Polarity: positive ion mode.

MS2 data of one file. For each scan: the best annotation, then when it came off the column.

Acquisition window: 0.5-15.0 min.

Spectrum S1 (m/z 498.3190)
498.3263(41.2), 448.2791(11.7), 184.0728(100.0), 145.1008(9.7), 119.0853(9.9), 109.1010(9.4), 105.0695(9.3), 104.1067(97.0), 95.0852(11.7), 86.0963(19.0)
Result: Peaks explained: 184.0728 C5H15NO4P+, 104.1067 C5H14NO+, 86.0963 C5H12N+. Ion C23H49NO8P+, likely [M+H]+ of C23H48NO8P; structure open. Likely class: Glycerophospholipids. Confidence 0.97. Observed at 9.4 min.

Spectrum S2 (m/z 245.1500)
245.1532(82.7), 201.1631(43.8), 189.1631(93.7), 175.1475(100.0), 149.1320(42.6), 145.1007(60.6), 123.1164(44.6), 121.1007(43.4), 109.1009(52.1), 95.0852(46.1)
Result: Best formula C14H22O2 as [M+Na]+; not identified further. Observed at 9.3 min.

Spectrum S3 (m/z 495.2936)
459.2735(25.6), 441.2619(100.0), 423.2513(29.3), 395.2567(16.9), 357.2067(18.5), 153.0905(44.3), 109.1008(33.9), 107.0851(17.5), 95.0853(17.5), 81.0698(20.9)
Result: Assigned ions: 441.2619 C27H37O5+, 423.2513 C27H35O4+, 153.0905 C9H13O2+, 109.1008 C8H13+. Composition C27H43O8+; not identified further. Confidence 0.99. Observed at 9.5 min.

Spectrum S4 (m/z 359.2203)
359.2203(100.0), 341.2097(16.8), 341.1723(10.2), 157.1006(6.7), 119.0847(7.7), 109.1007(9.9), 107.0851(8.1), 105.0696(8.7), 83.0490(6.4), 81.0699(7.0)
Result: Composition C22H31O4+; not identified further. Confidence 1.00. Observed at 8.7 min.
Ranked candidates for C22H30O4 [M+H]+: Canrenoic acid, CC12CCC(=O)C=C1C=CC1C2CCC2(C)C1CCC2(O)CCC(=O)O (16%) | not listed (84%)

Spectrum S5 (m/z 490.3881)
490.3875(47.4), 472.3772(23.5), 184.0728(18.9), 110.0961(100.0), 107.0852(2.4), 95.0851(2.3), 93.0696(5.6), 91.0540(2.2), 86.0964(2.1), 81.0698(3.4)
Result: Composition C30H52NO4+; not identified further. Confidence 0.99. Observed at 9.0 min.

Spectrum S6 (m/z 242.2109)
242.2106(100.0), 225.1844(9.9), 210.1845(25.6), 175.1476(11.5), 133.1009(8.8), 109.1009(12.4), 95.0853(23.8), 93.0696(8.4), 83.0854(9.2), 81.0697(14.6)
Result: Composition C14H28NO2+; not identified further. Confidence 1.00. Observed at 9.3 min.

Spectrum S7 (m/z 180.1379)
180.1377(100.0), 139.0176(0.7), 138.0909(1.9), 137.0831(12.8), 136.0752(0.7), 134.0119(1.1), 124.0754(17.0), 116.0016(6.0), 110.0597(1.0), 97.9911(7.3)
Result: Composition C11H18NO+; not identified further. Confidence 1.00. Observed at 8.6 min.

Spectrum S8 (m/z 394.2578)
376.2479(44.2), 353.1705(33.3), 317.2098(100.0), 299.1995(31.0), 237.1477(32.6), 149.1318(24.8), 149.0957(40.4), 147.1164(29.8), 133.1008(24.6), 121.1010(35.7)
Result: Assigned ions: 376.2479 C22H34NO4+, 317.2098 C20H29O3+, 299.1995 C20H27O2+, 237.1477 C14H21O3+, 149.0957 C10H13O+, 147.1164 C11H15+. Composition C22H36NO5+; not identified further. Confidence 1.00. Observed at 9.5 min.

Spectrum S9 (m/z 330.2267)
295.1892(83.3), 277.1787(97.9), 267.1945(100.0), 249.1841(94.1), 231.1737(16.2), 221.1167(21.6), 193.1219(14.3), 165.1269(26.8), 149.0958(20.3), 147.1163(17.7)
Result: Composition C17H32NO5+; not identified further. Confidence 1.00. Observed at 8.7 min.

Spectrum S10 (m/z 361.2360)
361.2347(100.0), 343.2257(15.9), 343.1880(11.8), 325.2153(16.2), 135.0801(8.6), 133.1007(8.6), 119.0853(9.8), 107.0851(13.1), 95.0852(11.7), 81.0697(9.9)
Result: Composition C22H33O4+; not identified further. Confidence 1.00. Observed at 9.1 min.
